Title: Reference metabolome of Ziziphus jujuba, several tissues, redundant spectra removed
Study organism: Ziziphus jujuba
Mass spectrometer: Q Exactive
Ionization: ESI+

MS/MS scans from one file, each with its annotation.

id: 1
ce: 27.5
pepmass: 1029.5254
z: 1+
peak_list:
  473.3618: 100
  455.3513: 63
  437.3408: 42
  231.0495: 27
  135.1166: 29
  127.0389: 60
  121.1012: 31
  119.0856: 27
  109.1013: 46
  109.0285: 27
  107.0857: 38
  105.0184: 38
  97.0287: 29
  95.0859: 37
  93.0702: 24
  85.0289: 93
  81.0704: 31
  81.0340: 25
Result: Composition C51H81O21+; not identified further.
Annotated peaks: 81.0340 = C5H5O+; 81.0704 = C6H9+; 85.0289 = C4H5O2+; 93.0702 = C7H9+; 95.0859 = C7H11+; 97.0287 = C5H5O2+; 105.0184 = C3H5O4+; 107.0857 = C8H11+; 109.0285 = C6H5O2+; 109.1013 = C8H13+; 119.0856 = C9H11+; 121.1012 = C9H13+; 127.0389 = C6H7O3+; 135.1166 = C10H15+; 231.0495 = C9H11O7+; 437.3408 = C30H45O2+; 455.3513 = C30H47O3+; 473.3618 = C30H49O4+

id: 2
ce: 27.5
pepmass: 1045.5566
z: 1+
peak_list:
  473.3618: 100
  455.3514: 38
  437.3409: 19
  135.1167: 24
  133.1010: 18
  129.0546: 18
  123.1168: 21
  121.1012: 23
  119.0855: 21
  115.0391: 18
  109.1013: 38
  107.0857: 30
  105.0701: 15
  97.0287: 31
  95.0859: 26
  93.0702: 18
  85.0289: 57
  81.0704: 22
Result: Jujuboside B, CC(C)=CC1CC(C)(O)C2C3CCC4C5(C)CCC(OC6OCC(O)C(OC7OC(CO)C(O)C(O)C7OC7OCC(O)C(O)C7O)C6OC6OC(C)C(O)C(O)C6O)C(C)(C)C5CCC4(C)C34COC2(C4)O1 or a close isomer (C52H84O21, [M+H]+).
Annotated peaks: 81.0704 = C6H9+; 85.0289 = C4H5O2+; 93.0702 = C7H9+; 95.0859 = C7H11+; 97.0287 = C5H5O2+; 105.0701 = C8H9+; 107.0857 = C8H11+; 109.1013 = C8H13+; 115.0391 = C5H7O3+; 119.0855 = C9H11+; 121.1012 = C9H13+; 123.1168 = C9H15+; 129.0546 = C6H9O3+; 133.1010 = C10H13+; 135.1167 = C10H15+; 437.3409 = C30H45O2+; 455.3514 = C30H47O3+; 473.3618 = C30H49O4+

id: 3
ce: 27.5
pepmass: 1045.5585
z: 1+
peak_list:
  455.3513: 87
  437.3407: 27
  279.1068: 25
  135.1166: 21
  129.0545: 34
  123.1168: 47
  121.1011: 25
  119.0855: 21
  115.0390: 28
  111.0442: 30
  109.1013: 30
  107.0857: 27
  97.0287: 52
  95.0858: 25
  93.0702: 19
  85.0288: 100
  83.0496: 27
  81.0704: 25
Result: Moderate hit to Jujuboside B, O(C1OCC(O)C(OC2OC(CO)C(O)C(O)C2OC2OCC(O)C(O)C2O)C1OC1OC(C)C(O)C(O)C1O)C1CCC2(C)C(CCC3(C)C2CCC2C4C(C)(O)CC(C=C(C)C)OC45CC23CO5)C1(C)C; C52H84O21 as [M+H]+. The formula is firmer than the structure. The spectrum does not separate it from Salzmannianoside b (CC1OC(OC2C(OC3CCC4(C)C(CCC5(C)C4CC=C4C6CC(C)(C)CCC6(C(=O)O)CCC45C)C3(C)CO)OCC(OC3OC(CO)C(O)C(O)C3O)C2O)C(O)C(OC2OCC(O)C(O)C2O)C1O).
Annotated peaks: 81.0704 = C6H9+; 83.0496 = C5H7O+; 85.0288 = C4H5O2+; 93.0702 = C7H9+; 95.0858 = C7H11+; 97.0287 = C5H5O2+; 107.0857 = C8H11+; 109.1013 = C8H13+; 111.0442 = C6H7O2+; 115.0390 = C5H7O3+; 119.0855 = C9H11+; 121.1011 = C9H13+; 123.1168 = C9H15+; 129.0545 = C6H9O3+; 135.1166 = C10H15+; 279.1068 = C11H19O8+; 437.3407 = C30H45O2+; 455.3513 = C30H47O3+

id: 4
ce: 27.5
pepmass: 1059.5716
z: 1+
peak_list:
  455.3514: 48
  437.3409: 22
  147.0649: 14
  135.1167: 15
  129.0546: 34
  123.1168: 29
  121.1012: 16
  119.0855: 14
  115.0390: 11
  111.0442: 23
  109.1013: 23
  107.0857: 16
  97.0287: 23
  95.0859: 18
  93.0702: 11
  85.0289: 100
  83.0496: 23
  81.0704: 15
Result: Level 3: related to the [M+H]+ ion of Jujuboside B, CC(C)=CC1CC(C)(O)C2C3CCC4C5(C)CCC(OC6OCC(O)C(OC7OC(CO)C(O)C(O)C7OC7OCC(O)C(O)C7O)C6OC6OC(C)C(O)C(O)C6O)C(C)(C)C5CCC4(C)C34COC2(C4)O1, with +CH2 (+14.0157 Da). Ion C53H87O21+, neutral C53H86O21. Likely change: one more CH2 (methylated form or homolog). The scaffold is a hypothesis.
Annotated peaks: 81.0704 = C6H9+; 83.0496 = C5H7O+; 85.0289 = C4H5O2+; 93.0702 = C7H9+; 95.0859 = C7H11+; 97.0287 = C5H5O2+; 107.0857 = C8H11+; 109.1013 = C8H13+; 111.0442 = C6H7O2+; 115.0390 = C5H7O3+; 119.0855 = C9H11+; 121.1012 = C9H13+; 123.1168 = C9H15+; 129.0546 = C6H9O3+; 135.1167 = C10H15+; 147.0649 = C6H11O4+; 437.3409 = C30H45O2+; 455.3514 = C30H47O3+

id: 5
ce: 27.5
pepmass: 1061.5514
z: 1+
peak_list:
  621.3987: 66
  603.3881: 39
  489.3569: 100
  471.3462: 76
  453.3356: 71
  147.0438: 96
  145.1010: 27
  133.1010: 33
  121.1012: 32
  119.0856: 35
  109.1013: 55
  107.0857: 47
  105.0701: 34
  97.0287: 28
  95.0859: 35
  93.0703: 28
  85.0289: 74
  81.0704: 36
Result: Ion C52H85O22+, likely [M+H]+ of C52H84O22; structure open.
Annotated peaks: 81.0704 = C6H9+; 85.0289 = C4H5O2+; 93.0703 = C7H9+; 95.0859 = C7H11+; 97.0287 = C5H5O2+; 105.0701 = C8H9+; 107.0857 = C8H11+; 109.1013 = C8H13+; 119.0856 = C9H11+; 121.1012 = C9H13+; 133.1010 = C10H13+; 145.1010 = C11H13+; 147.0438 = C9H7O2+; 453.3356 = C30H45O3+; 471.3462 = C30H47O4+; 489.3569 = C30H49O5+; 603.3881 = C35H55O8+; 621.3987 = C35H57O9+

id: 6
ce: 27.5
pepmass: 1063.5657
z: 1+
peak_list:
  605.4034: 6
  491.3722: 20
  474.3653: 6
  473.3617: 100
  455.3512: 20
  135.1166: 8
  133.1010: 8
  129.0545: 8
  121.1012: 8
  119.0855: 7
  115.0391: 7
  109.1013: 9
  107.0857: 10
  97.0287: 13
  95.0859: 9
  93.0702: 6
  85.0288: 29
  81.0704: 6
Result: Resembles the [M+H]+ spectrum of Salzmannianoside b (CC1OC(OC2C(OC3CCC4(C)C(CCC5(C)C4CC=C4C6CC(C)(C)CCC6(C(=O)O)CCC45C)C3(C)CO)OCC(OC3OC(CO)C(O)C(O)C3O)C2O)C(O)C(OC2OCC(O)C(O)C2O)C1O, m/z 1045.5578); the precursor differs by +H2O. Ion formula C52H87O22+. The scaffold is a hypothesis.
Annotated peaks: 81.0704 = C6H9+; 85.0288 = C4H5O2+; 93.0702 = C7H9+; 95.0859 = C7H11+; 97.0287 = C5H5O2+; 107.0857 = C8H11+; 109.1013 = C8H13+; 115.0391 = C5H7O3+; 119.0855 = C9H11+; 121.1012 = C9H13+; 129.0545 = C6H9O3+; 133.1010 = C10H13+; 135.1166 = C10H15+; 455.3512 = C30H47O3+; 473.3617 = C30H49O4+

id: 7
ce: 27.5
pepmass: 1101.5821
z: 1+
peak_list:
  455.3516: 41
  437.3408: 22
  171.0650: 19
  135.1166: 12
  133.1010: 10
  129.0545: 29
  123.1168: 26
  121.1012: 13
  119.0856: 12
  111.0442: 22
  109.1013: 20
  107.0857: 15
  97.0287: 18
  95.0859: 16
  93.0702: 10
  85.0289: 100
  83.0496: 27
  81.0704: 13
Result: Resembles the [M+H]+ spectrum of Salzmannianoside b (CC1OC(OC2C(OC3CCC4(C)C(CCC5(C)C4CC=C4C6CC(C)(C)CCC6(C(=O)O)CCC45C)C3(C)CO)OCC(OC3OC(CO)C(O)C(O)C3O)C2O)C(O)C(OC2OCC(O)C(O)C2O)C1O, m/z 1045.5578); the precursor differs by +C3H4O. Likely C55H88O22, observed as [M+H]+. The link is tentative.
Annotated peaks: 81.0704 = C6H9+; 83.0496 = C5H7O+; 85.0289 = C4H5O2+; 93.0702 = C7H9+; 95.0859 = C7H11+; 97.0287 = C5H5O2+; 107.0857 = C8H11+; 109.1013 = C8H13+; 111.0442 = C6H7O2+; 119.0856 = C9H11+; 121.1012 = C9H13+; 129.0545 = C6H9O3+; 133.1010 = C10H13+; 135.1166 = C10H15+; 171.0650 = C8H11O4+; 437.3408 = C30H45O2+; 455.3516 = C30H47O3+

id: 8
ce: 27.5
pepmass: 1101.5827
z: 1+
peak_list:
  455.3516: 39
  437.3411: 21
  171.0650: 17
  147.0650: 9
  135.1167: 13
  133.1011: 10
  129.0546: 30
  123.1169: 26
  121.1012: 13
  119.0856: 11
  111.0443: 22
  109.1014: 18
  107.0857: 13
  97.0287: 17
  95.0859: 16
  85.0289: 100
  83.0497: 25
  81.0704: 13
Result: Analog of Salzmannianoside b (CC1OC(OC2C(OC3CCC4(C)C(CCC5(C)C4CC=C4C6CC(C)(C)CCC6(C(=O)O)CCC45C)C3(C)CO)OCC(OC3OC(CO)C(O)C(O)C3O)C2O)C(O)C(OC2OCC(O)C(O)C2O)C1O); mass difference +56.0262, +C3H4O. Likely C55H88O22, observed as [M+H]+. The formula is firmer than the structure.
Annotated peaks: 81.0704 = C6H9+; 83.0497 = C5H7O+; 85.0289 = C4H5O2+; 95.0859 = C7H11+; 97.0287 = C5H5O2+; 107.0857 = C8H11+; 109.1014 = C8H13+; 111.0443 = C6H7O2+; 119.0856 = C9H11+; 121.1012 = C9H13+; 129.0546 = C6H9O3+; 133.1011 = C10H13+; 135.1167 = C10H15+; 147.0650 = C6H11O4+; 171.0650 = C8H11O4+; 437.3411 = C30H45O2+; 455.3516 = C30H47O3+
